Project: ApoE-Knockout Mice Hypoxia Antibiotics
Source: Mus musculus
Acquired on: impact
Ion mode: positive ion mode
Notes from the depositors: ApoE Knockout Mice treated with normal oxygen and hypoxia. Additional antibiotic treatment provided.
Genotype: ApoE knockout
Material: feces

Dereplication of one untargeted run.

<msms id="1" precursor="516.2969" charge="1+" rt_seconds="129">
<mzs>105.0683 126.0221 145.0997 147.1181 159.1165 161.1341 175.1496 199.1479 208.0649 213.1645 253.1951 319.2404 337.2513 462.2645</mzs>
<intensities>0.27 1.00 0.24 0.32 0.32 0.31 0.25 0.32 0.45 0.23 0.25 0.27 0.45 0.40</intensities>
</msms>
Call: Level 3: C26H45NO7S | [M+H]+ | taurohyocholic acid or isomer | CC(CCC(=O)NCCS(=O)(=O)O)C1CCC2C3C(O)C(O)C4CC(O)CCC4(C)C3CCC12C. (Lipids and lipid-like molecules > Steroids and steroid derivatives).
Peak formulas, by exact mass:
- 126.0221: C2H8NO3S+
- 147.1181: C11H15+
- 159.1165: C12H15+
- 161.1341: C12H17+
- 175.1496: C13H19+
- 199.1479: C15H19+
- 208.0649: C7H14NO4S+
- 213.1645: C16H21+
- 319.2404: C24H31+
- 337.2513: C24H33O+

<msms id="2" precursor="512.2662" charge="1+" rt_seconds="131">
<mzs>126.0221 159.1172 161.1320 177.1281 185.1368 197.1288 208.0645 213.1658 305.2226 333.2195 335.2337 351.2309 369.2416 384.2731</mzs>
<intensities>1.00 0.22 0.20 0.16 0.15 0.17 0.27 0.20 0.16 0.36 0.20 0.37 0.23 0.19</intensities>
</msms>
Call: The ion is C26H42NO7S+. Likely class: Steroids and steroid derivatives. (p = 0.93).
Peak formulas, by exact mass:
- 126.0221: C2H8NO3S+
- 159.1172: C12H15+
- 161.1320: C12H17+
- 177.1281: C12H17O+
- 185.1368: C11H21S+
- 208.0645: C7H14NO4S+
- 333.2195: C24H29O+
- 351.2309: C24H31O2+
- 369.2416: C24H33O3+

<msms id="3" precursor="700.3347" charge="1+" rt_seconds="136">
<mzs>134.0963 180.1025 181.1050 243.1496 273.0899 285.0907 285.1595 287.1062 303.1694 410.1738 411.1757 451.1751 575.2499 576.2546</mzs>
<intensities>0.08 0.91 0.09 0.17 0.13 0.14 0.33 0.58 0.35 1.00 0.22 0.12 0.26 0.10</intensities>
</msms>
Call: Likely formula C35H49N5O8S ([M+H]+, ion C35H50N5O8S+). Likely class: Tetrapyrroles and derivatives. (p = 0.92).
Possible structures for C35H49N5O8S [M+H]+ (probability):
- CCC1=C(C)C(Cc2[nH]c(Cc3[nH]c(CC4NC(=O)C(C)=C4CC)c(C)c3CCC(=O)O)c(CCC(=O)NCCS(=O)(=O)O)c2C)NC1=O (in silico) (6%)
- CCC1=C(C)C(Cc2[nH]c(Cc3[nH]c(CC4NC(=O)C(C)=C4CC)c(C)c3CCC(=O)NCCS(=O)(=O)O)c(CCC(=O)O)c2C)NC1=O (in silico) (5%)
- none of these (89%)
Peak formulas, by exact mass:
- 134.0963: C9H12N+
- 180.1025: C10H14NO2+
- 243.1496: C15H19N2O+
- 451.1751: C26H27O7+

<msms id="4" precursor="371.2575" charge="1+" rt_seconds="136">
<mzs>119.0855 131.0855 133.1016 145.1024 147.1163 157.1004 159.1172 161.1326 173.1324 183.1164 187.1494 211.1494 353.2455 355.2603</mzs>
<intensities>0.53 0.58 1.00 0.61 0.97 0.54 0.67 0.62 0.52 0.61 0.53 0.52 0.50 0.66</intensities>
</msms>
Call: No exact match. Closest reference: Muricholic acid, CC(CCC(=O)O)C1CCC2C3C(O)C(O)C4CC(O)CCC4(C)C3CCC12C ([M+H-2H2O]+ 373.2737), shifted by -2.0157 (-H2). (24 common, 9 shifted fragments) That gives C24H35O3+. The formula is firmer than the structure.
Peak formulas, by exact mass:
- 119.0855: C9H11+
- 131.0855: C10H11+
- 133.1016: C10H13+
- 145.1024: C11H13+
- 147.1163: C11H15+
- 157.1004: C12H13+
- 159.1172: C12H15+
- 161.1326: C12H17+
- 173.1324: C13H17+
- 183.1164: C14H15+
- 187.1494: C14H19+
- 211.1494: C16H19+
- 353.2455: C24H33O2+ (loss of H2O)

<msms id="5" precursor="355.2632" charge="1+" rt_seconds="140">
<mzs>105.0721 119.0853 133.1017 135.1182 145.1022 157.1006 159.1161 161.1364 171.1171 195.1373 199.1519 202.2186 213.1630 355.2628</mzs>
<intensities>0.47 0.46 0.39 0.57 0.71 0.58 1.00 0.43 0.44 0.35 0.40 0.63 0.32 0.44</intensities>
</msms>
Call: The ion is C24H35O2+. Likely class: Steroids and steroid derivatives. (p = 0.99).
Peak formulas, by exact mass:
- 119.0853: C9H11+
- 133.1017: C10H13+
- 135.1182: C10H15+
- 145.1022: C11H13+
- 157.1006: C12H13+
- 159.1161: C12H15+
- 171.1171: C13H15+
- 195.1373: C12H19O2+
- 213.1630: C16H21+
- 355.2628: precursor

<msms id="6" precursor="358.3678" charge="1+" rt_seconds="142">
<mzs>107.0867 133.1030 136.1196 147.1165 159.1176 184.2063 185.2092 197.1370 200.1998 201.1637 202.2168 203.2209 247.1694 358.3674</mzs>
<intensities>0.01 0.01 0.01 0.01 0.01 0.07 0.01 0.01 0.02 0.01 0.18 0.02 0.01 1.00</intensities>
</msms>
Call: The ion is C22H48NO2+. (p = 0.99).
Possible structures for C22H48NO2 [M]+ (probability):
- C[N+](C)(CCCCCCCCCCO)CCCCCCCCCCO (in silico) (12%)
- CCCCCCCCC(O)C[N+](C)(C)CC(O)CCCCCCCC (in silico) (4%)
- none of these (84%)
Peak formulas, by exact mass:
- 107.0867: C8H11+
- 184.2063: C12H26N+
- 200.1998: C12H26NO+
- 202.2168: C12H28NO+
- 358.3674: precursor

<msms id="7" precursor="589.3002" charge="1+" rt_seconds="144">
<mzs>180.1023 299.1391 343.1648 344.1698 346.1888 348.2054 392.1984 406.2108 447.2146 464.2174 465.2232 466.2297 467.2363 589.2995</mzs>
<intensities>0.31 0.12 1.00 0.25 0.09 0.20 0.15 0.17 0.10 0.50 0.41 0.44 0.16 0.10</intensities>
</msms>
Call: Likely formula C33H40N4O6 ([M+H]+, ion C33H41N4O6+). Likely class: Tetrapyrroles and derivatives. (p = 0.97).
Possible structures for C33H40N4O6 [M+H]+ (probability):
- C=CC1=C(C)C(CC2=NC(=Cc3[nH]c(CC4NC(=O)C(C)=C4CC)c(C)c3CCC(=O)O)C(CCC(=O)O)=C2C)NC1=O (50%)
- none of these (50%)
Peak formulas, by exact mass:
- 180.1023: C10H14NO2+
- 299.1391: C17H19N2O3+
- 447.2146: C28H31O5+
- 464.2174: C26H30N3O5+
- 467.2363: C30H31N2O3+
- 589.2995: precursor

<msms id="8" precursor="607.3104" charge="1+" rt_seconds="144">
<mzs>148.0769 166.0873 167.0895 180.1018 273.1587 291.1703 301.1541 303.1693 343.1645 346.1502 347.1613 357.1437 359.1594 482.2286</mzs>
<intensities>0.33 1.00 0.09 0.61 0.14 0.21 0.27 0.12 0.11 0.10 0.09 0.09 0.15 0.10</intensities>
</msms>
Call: Likely formula C33H42N4O7 ([M+H]+, ion C33H43N4O7+). Likely class: Tetrapyrroles and derivatives. (p = 0.91).
Peak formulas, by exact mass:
- 148.0769: C9H10NO+
- 166.0873: C9H12NO2+
- 180.1018: C10H14NO2+
- 291.1703: C16H23N2O3+
- 301.1541: C17H21N2O3+
- 347.1613: C18H23N2O5+
- 482.2286: C26H32N3O6+

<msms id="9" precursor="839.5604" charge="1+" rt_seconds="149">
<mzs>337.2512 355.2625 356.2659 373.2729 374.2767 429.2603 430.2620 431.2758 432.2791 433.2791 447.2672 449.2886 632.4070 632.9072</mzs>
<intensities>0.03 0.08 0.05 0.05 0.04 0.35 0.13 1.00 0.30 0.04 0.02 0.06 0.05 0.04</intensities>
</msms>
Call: The ion is C48H80NaO10+. Likely class: Steroids and steroid derivatives. (p = 1.00)

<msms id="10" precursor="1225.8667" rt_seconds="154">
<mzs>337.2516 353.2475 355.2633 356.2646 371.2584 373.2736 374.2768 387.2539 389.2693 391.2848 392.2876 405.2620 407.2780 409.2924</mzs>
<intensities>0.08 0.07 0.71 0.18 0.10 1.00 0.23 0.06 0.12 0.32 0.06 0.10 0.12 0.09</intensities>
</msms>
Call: No confident match or formula.

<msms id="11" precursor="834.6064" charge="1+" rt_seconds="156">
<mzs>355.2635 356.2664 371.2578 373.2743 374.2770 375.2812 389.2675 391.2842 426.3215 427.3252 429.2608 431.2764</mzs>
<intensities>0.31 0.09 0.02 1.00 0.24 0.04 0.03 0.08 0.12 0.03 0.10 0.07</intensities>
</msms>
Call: The ion is C48H84NO10+. Likely class: Steroids and steroid derivatives. (p = 0.97).
Peak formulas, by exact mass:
- 355.2635: C24H35O2+
- 373.2743: C24H37O3+
- 391.2842: C24H39O4+
- 426.3215: C24H44NO5+

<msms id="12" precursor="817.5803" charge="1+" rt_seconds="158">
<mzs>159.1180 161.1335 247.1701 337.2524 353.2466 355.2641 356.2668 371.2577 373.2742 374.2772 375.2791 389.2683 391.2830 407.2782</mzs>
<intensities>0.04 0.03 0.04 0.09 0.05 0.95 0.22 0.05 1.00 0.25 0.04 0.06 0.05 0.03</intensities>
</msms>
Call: The ion is C48H81O10+. Likely class: Steroids and steroid derivatives. (p = 1.00).
Peak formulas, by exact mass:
- 159.1180: C12H15+
- 337.2524: C24H33O+
- 353.2466: C24H33O2+
- 355.2641: C24H35O2+
- 371.2577: C24H35O3+
- 373.2742: C24H37O3+
- 389.2683: C24H37O4+
- 391.2830: C24H39O4+

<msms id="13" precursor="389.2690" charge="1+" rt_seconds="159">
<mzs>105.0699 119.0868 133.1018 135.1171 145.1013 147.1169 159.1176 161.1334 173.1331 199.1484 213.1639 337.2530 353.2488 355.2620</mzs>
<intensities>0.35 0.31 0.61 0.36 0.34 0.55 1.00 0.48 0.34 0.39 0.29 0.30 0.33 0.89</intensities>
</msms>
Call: The ion is C24H37O4+. Likely class: Steroids and steroid derivatives. (p = 0.99).
Peak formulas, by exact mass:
- 105.0699: C8H9+
- 119.0868: C9H11+
- 133.1018: C10H13+
- 135.1171: C10H15+
- 145.1013: C11H13+
- 147.1169: C11H15+
- 159.1176: C12H15+
- 161.1334: C12H17+
- 173.1331: C13H17+
- 199.1484: C15H19+
- 213.1639: C16H21+
- 353.2488: C24H33O2+ (loss of 2 H2O)

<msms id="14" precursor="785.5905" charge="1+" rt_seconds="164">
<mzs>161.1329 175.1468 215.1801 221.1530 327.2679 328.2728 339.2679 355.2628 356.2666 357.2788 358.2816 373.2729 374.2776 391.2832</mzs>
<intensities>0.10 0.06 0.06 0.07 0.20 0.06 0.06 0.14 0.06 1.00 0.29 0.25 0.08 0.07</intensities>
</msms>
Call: The ion is C48H81O8+. Likely class: Steroids and steroid derivatives. (p = 1.00).
Possible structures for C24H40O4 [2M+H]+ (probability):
- Deoxycholic acid, CC(CCC(=O)O)C1CCC2C3CCC4CC(O)CCC4(C)C3CC(O)C12C (30%)
- ChenoDeoxyCholic acid, CC(CCC(=O)O)C1CCC2C3C(O)CC4CC(O)CCC4(C)C3CCC12C (13%)
- Hyodeoxycholic acid, CC(CCC(=O)O)C1CCC2C3CC(O)C4CC(O)CCC4(C)C3CCC12C (5%)
- CC(CCC(=O)O)C1CCC2C3CCC4CC(O)CCC4(C)C3C(O)CC12C (4%)
- 1beta,3alpha-Dihydroxy-5beta-cholan-24-oic Acid, CC(CCC(=O)O)C1CCC2C3CCC4CC(O)CC(O)C4(C)C3CCC12C (3%)
- none of these (45%)
Peak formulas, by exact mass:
- 161.1329: C12H17+
- 215.1801: C16H23+
- 221.1530: C14H21O2+
- 327.2679: C23H35O+
- 339.2679: C24H35O+
- 355.2628: C24H35O2+
- 357.2788: C24H37O2+
- 373.2729: C24H37O3+
- 391.2832: C24H39O4+

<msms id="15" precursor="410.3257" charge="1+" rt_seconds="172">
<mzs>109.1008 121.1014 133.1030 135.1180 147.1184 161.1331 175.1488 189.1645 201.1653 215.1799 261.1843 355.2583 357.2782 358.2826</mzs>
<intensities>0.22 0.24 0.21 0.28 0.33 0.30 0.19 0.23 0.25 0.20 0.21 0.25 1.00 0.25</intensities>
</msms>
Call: Tentative: Deoxycholic acid (C24H40O4, [M+NH4]+), CC(CCC(=O)O)C1CCC2C3CCC4CC(O)CCC4(C)C3CC(O)C12C, or a close isomer. Class: Lipids and lipid-like molecules / Steroids and steroid derivatives.
Peak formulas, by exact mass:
- 109.1008: C8H13+
- 121.1014: C9H13+
- 135.1180: C10H15+
- 147.1184: C11H15+
- 161.1331: C12H17+
- 175.1488: C13H19+
- 189.1645: C14H21+
- 201.1653: C15H21+
- 215.1799: C16H23+
- 357.2782: C24H37O2+ (loss of 2 H2O + NH3)

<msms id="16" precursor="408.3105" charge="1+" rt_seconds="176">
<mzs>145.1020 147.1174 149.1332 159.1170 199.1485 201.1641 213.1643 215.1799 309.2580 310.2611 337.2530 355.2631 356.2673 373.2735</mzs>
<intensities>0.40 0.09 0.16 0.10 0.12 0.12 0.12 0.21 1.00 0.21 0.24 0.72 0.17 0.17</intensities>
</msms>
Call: Formula C24H38O4, ion [M+NH4]+. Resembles 12-Ketolithocholic acid (CC(CCC(=O)O)C1CCC2C3CCC4CC(O)CCC4(C)C3CC(=O)C12C) but not peak for peak; possibly an isomer. Class: Steroids and steroid derivatives.
Peak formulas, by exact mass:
- 145.1020: C11H13+
- 147.1174: C11H15+
- 149.1332: C11H17+
- 159.1170: C12H15+
- 199.1485: C15H19+
- 201.1641: C15H21+
- 213.1643: C16H21+
- 215.1799: C16H23+
- 309.2580: C23H33+ (loss of CH9NO4)
- 337.2530: C24H33O+ (loss of H9NO3)
- 355.2631: C24H35O2+ (loss of 2 H2O + NH3)
- 373.2735: C24H37O3+ (loss of H2O + NH3)

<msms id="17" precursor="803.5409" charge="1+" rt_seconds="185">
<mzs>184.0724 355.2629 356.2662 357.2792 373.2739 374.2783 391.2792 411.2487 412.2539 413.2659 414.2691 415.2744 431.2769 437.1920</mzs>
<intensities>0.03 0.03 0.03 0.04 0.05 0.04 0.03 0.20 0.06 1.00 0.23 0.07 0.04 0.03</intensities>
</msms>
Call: The ion is C48H76NaO8+. Likely class: Steroids and steroid derivatives. (p = 1.00).
Peak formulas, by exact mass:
- 411.2487: C24H36NaO4+

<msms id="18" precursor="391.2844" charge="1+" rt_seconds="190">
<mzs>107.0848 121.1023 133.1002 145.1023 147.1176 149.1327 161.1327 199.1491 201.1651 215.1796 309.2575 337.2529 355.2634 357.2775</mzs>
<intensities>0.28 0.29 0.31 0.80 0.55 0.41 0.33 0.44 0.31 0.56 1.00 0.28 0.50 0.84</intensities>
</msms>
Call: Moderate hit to 12-Ketolithocholic acid, CC(CCC(=O)O)C1CCC2C3CCC4CC(O)CCC4(C)C3CC(=O)C12C; C24H38O4 as [M+H]+. The formula is firmer than the structure. Belongs to Lipids and lipid-like molecules > Steroids and steroid derivatives.
Peak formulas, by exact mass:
- 107.0848: C8H11+
- 121.1023: C9H13+
- 133.1002: C10H13+
- 145.1023: C11H13+
- 147.1176: C11H15+
- 149.1327: C11H17+
- 161.1327: C12H17+
- 199.1491: C15H19+
- 201.1651: C15H21+
- 215.1796: C16H23+
- 309.2575: C23H33+ (loss of CH6O4)
- 337.2529: C24H33O+ (loss of 3 H2O)
- 355.2634: C24H35O2+ (loss of 2 H2O)

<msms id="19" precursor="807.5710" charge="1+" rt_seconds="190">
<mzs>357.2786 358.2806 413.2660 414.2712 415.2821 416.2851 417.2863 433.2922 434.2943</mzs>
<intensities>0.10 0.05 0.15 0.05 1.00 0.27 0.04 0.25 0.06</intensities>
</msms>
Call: The ion is C48H80NaO8+. Likely class: Steroids and steroid derivatives. (p = 1.00)

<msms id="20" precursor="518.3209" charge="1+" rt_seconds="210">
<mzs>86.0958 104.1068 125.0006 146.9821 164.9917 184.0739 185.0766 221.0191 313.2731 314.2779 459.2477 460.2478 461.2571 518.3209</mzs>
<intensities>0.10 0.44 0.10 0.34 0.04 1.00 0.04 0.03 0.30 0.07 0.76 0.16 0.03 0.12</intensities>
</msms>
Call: The ion is C24H50NNaO7P+. Likely class: Glycerophospholipids. (p = 1.00).
Peak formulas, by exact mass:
- 86.0958: C5H12N+
- 104.1068: C5H14NO+
- 146.9821: C2H5NaO4P+
- 313.2731: C19H37O3+
- 459.2477: C21H41NaO7P+ (loss of C3H9N)
- 460.2478: C20H40NNaO7P+ (loss of C4H10)
- 518.3209: precursor

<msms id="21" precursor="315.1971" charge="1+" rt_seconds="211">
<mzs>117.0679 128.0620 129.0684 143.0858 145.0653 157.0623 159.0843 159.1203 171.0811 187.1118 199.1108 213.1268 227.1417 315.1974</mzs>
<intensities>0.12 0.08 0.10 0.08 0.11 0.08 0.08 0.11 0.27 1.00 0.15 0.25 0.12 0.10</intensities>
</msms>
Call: Level 3: C20H26O3 | [M+H]+ | 1,4a-dimethyl-9-oxo-7-propan-2-yl-3,4,10,10a-tetrahydro-2H-phenanthrene-1-carboxylic acid or isomer | c1cc(C(C)C)cc2c1C1(C)CCCC(C)(C(=O)O)C1CC2=O. (Prenol lipids).
Peak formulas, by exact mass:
- 143.0858: C11H11+
- 145.0653: C10H9O+
- 171.0811: C12H11O+
- 187.1118: C13H15O+
- 199.1108: C14H15O+
- 213.1268: C15H17O+
- 227.1417: C16H19O+ (loss of C4H8O2)
- 315.1974: precursor

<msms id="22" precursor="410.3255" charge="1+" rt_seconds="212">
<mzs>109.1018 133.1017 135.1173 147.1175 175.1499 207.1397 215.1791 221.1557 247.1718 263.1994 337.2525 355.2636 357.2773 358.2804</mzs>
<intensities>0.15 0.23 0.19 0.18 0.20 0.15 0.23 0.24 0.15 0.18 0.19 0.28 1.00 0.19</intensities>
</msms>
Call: Deoxycholic acid, CC(CCC(=O)O)C1CCC2C3CCC4CC(O)CCC4(C)C3CC(O)C12C or a close isomer (C24H40O4, [M+NH4]+). Likely class: Steroids and steroid derivatives. (p = 0.93).
Possible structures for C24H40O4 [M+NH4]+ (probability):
- Deoxycholic acid, CC(CCC(=O)O)C1CCC2C3CCC4CC(O)CCC4(C)C3CC(O)C12C (30%)
- CC(CCC(=O)O)C1CCC2C3CCC4CC(O)CCC4(C)C3C(O)CC12C (9%)
- CC(CCC(=O)O)C1CCC2C3CCC4CCC(O)C(O)C4(C)C3CCC12C (6%)
- Avideoxycholic acid, CC(CCC(=O)O)C1C(O)CC2C3CCC4CC(O)CCC4(C)C3CCC21C (5%)
- CC(CCC(=O)O)C1CC(O)C2C3CCC4CC(O)CCC4(C)C3CCC12C (5%)
- none of these (45%)
Peak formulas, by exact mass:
- 109.1018: C8H13+
- 133.1017: C10H13+
- 135.1173: C10H15+
- 147.1175: C11H15+
- 175.1499: C13H19+
- 207.1397: C13H19O2+
- 215.1791: C16H23+
- 221.1557: C14H21O2+
- 263.1994: C17H27O2+
- 357.2773: C24H37O2+ (loss of 2 H2O + NH3)

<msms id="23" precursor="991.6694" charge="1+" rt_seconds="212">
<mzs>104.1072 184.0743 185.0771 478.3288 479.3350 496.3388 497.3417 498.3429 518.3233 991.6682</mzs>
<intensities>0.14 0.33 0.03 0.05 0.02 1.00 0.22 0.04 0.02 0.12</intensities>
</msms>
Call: The ion is C48H101N2O14P2+. Likely class: Glycerophospholipids. (p = 0.98).
Peak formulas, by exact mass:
- 104.1072: C5H14NO+
- 991.6682: precursor

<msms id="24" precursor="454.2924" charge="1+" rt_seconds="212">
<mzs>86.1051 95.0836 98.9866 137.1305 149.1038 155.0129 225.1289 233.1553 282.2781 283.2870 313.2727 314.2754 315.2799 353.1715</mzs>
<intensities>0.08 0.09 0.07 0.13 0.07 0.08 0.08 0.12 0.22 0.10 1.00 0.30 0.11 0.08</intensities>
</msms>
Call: The ion is C21H45NO7P+. Likely class: Glycerophospholipids. (p = 0.98).
Peak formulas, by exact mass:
- 225.1289: C16H17O+
- 233.1553: C15H21O2+
- 282.2781: C18H36NO+
- 313.2727: C19H37O3+
- 353.1715: C15H30O7P+

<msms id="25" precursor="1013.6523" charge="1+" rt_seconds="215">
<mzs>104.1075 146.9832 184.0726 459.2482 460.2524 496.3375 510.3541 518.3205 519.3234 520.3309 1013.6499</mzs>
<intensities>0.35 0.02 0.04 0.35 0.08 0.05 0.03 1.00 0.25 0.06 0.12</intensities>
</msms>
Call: The ion is C48H100N2NaO14P2+. Likely class: Glycerophospholipids. (p = 0.99).
Peak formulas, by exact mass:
- 104.1075: C5H14NO+

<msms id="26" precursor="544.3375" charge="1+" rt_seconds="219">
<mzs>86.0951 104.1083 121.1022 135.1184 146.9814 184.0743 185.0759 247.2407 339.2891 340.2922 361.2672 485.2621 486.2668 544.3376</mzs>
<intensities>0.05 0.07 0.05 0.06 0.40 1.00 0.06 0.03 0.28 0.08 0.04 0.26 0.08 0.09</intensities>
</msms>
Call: The ion is C26H52NNaO7P+. Likely class: Glycerophospholipids. (p = 0.95).
Peak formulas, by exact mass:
- 104.1083: C5H14NO+
- 121.1022: C9H13+
- 135.1184: C10H15+
- 146.9814: C2H5NaO4P+
- 485.2621: C23H43NaO7P+ (loss of C3H9N)
- 544.3376: precursor

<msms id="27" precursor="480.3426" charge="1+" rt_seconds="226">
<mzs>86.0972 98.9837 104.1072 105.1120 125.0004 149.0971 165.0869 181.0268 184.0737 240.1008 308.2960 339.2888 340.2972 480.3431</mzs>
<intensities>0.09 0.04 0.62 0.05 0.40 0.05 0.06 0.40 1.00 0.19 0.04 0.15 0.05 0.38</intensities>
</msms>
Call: Likely formula C24H50NO6P ([M+H]+, ion C24H51NO6P+). Likely class: Glycerophospholipids. (p = 0.96).
Peak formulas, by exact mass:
- 86.0972: C5H12N+
- 98.9837: H4O4P+
- 104.1072: C5H14NO+
- 125.0004: C2H6O4P+
- 149.0971: C10H13O+
- 181.0268: C5H10O5P+
- 184.0737: C5H15NO4P+
- 308.2960: C20H38NO+
- 339.2888: C21H39O3+
- 480.3431: precursor

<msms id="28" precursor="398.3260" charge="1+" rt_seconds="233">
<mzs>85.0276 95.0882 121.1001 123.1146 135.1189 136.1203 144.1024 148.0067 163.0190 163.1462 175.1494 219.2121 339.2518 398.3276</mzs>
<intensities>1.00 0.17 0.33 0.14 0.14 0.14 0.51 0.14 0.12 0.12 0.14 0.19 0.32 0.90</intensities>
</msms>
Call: Lipid: CAR 16:1 (C23H43NO4, [M+H]+).
Peak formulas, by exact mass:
- 85.0276: C4H5O2+
- 121.1001: C9H13+
- 144.1024: C7H14NO2+
- 175.1494: C13H19+
- 219.2121: C16H27+
- 339.2518: C20H35O4+ (loss of C3H9N)
- 398.3276: precursor

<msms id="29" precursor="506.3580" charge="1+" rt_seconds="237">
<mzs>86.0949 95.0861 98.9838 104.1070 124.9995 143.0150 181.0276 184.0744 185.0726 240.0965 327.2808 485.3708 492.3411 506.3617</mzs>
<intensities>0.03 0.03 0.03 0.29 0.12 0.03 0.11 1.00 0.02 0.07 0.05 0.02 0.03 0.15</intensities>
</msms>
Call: Lipid LPC O-18:2 (C26H52NO6P, [M+H]+); chains and positions are not fixed. (p = 0.91).
Peak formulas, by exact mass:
- 104.1070: C5H14NO+
- 124.9995: C2H6O4P+
- 506.3617: precursor

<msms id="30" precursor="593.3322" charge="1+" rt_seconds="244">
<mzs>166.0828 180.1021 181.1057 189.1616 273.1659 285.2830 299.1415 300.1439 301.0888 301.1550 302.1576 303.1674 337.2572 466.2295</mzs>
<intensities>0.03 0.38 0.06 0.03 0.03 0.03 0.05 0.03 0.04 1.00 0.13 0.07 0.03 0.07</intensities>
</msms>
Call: Likely formula C33H44N4O6 ([M+H]+, ion C33H45N4O6+). Likely class: Tetrapyrroles and derivatives. (p = 0.94).
Possible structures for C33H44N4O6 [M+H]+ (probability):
- Urobilinogen, CCC1=C(C)C(Cc2[nH]c(Cc3[nH]c(CC4NC(=O)C(C)=C4CC)c(C)c3CCC(=O)O)c(CCC(=O)O)c2C)NC1=O (45%)
- none of these (55%)
Peak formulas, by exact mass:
- 180.1021: C10H14NO2+
- 301.1550: C17H21N2O3+
- 303.1674: C12H23N4O5+

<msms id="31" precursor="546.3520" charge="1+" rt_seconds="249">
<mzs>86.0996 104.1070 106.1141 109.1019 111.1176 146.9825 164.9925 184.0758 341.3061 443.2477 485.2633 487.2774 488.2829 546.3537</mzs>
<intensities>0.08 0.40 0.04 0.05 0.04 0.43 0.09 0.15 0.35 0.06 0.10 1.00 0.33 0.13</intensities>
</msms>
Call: Tentative: LPC 18:0 (C26H54NO7P, [M+Na]+). (lysophosphatidylcholine).
Peak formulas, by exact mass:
- 104.1070: C5H14NO+
- 109.1019: C8H13+
- 146.9825: C2H5NaO4P+
- 341.3061: C21H41O3+
- 487.2774: C23H45NaO7P+ (loss of C3H9N)
- 546.3537: precursor

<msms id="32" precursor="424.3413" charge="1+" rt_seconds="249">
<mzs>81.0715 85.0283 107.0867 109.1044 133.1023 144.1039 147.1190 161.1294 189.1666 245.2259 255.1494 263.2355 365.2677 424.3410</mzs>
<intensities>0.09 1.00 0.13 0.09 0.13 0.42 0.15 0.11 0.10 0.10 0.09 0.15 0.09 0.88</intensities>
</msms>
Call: [M+H]+ of CAR 18:2, C25H45NO4 (rule-based lipid annotation).
Peak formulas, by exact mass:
- 85.0283: C4H5O2+
- 107.0867: C8H11+
- 133.1023: C10H13+
- 245.2259: C18H29+
- 263.2355: C18H31O+
- 365.2677: C22H37O4+ (loss of C3H9N)
- 424.3410: precursor

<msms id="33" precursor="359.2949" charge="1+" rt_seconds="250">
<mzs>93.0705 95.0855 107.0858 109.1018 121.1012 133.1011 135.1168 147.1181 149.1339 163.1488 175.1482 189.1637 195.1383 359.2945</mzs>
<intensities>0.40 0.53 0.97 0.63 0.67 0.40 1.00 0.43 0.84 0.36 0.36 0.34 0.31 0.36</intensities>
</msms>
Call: The ion is C24H39O2+. Likely class: Steroids and steroid derivatives. (p = 1.00).
Peak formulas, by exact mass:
- 93.0705: C7H9+
- 95.0855: C7H11+
- 107.0858: C8H11+
- 109.1018: C8H13+
- 121.1012: C9H13+
- 133.1011: C10H13+
- 135.1168: C10H15+
- 147.1181: C11H15+
- 149.1339: C11H17+
- 163.1488: C12H19+
- 175.1482: C13H19+
- 189.1637: C14H21+
- 195.1383: C12H19O2+
- 359.2945: precursor
